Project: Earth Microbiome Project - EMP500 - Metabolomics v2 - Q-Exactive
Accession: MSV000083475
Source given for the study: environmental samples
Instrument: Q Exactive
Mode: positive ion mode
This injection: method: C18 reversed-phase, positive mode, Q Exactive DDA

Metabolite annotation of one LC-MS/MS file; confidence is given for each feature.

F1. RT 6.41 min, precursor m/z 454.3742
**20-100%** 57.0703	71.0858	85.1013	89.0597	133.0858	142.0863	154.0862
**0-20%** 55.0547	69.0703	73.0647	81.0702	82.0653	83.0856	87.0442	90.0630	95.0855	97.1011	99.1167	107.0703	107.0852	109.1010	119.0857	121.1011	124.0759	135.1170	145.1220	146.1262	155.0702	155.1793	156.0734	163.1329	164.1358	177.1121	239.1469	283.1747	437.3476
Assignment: Main product ions: 133.0858 C6H13O3+, 89.0597 C4H9O2+, 57.0703 C4H9+. Composition C23H52NO7+; not identified further. Class: Organooxygen compounds. Estimated probability 1.00.

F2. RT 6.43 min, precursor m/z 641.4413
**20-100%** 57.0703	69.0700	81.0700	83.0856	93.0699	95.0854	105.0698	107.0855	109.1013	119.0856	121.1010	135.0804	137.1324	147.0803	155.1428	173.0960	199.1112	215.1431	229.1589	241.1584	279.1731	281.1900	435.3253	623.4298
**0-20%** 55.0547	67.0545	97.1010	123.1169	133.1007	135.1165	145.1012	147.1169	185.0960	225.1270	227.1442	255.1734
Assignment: Composition C39H61O7+; not identified further. This ion alone may not settle the call. Estimated probability 0.92.

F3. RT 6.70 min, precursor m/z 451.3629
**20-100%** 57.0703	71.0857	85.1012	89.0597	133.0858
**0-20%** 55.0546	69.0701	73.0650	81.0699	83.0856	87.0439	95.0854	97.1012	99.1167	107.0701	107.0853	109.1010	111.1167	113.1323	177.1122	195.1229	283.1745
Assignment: Fragment formulas: 85.1012 C6H13+, 71.0857 C5H11+, 57.0703 C4H9+. Composition C24H51O7+; not identified further. Estimated probability 1.00.

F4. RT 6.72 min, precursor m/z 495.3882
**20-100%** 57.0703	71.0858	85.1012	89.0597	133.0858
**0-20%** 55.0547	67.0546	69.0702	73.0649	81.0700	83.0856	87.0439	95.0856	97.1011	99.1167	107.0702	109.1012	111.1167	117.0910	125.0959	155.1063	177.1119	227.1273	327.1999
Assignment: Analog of Laureth-5 (CCCCCCCCCCCCOCCOCCOCCOCCOCCO); mass difference +88.0524, +C4H8O2. Likely C26H54O8, observed as [M+H]+. The formula is firmer than the structure.

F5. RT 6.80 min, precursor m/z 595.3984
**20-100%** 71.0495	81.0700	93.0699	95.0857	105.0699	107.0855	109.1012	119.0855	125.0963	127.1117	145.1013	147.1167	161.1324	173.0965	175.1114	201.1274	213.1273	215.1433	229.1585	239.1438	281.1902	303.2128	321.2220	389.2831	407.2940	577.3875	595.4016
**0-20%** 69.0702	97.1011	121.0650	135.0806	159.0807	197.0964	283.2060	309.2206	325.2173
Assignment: Precursor ion composition C37H55O6+; no structure assigned.

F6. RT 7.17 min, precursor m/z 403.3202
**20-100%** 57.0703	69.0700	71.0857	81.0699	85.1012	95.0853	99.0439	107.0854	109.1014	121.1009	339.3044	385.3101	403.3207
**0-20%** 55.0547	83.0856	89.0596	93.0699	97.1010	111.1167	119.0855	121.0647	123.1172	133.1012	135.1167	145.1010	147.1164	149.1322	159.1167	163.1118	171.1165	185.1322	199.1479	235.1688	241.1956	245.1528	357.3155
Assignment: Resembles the [M+H-H2O]+ spectrum of cholestan-6-oxo-3,5-diol (LMST01010126) (CC(C)CCCC(C)C1CCC2C3CC(=O)C4(O)CC(O)CCC4(C)C3CCC12C, m/z 401.3414); the precursor differs by +O -CH2. That gives C26H43O3+. Treat the relationship as a lead only.

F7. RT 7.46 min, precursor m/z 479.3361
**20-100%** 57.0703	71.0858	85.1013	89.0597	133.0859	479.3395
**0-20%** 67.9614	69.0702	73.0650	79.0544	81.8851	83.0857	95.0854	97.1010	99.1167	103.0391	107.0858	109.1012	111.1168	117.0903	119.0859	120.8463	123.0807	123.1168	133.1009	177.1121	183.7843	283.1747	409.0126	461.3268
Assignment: Fragments: 85.1013 C6H13+, 83.0857 C6H11+, 71.0858 C5H11+, 57.0703 C4H9+. Composition C28H47O6+; not identified further. Estimated probability 0.95.

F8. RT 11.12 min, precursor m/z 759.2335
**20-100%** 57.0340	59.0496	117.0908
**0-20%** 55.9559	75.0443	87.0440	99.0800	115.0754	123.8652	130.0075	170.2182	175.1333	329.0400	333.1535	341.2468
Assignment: Main product ions: 175.1333 C9H19O3+, 117.0908 C6H13O2+, 59.0496 C3H7O+, 57.0340 C3H5O+. Formula C33H42O20 ([M+H]+), rings plus double bonds: 13. No structure assigned.
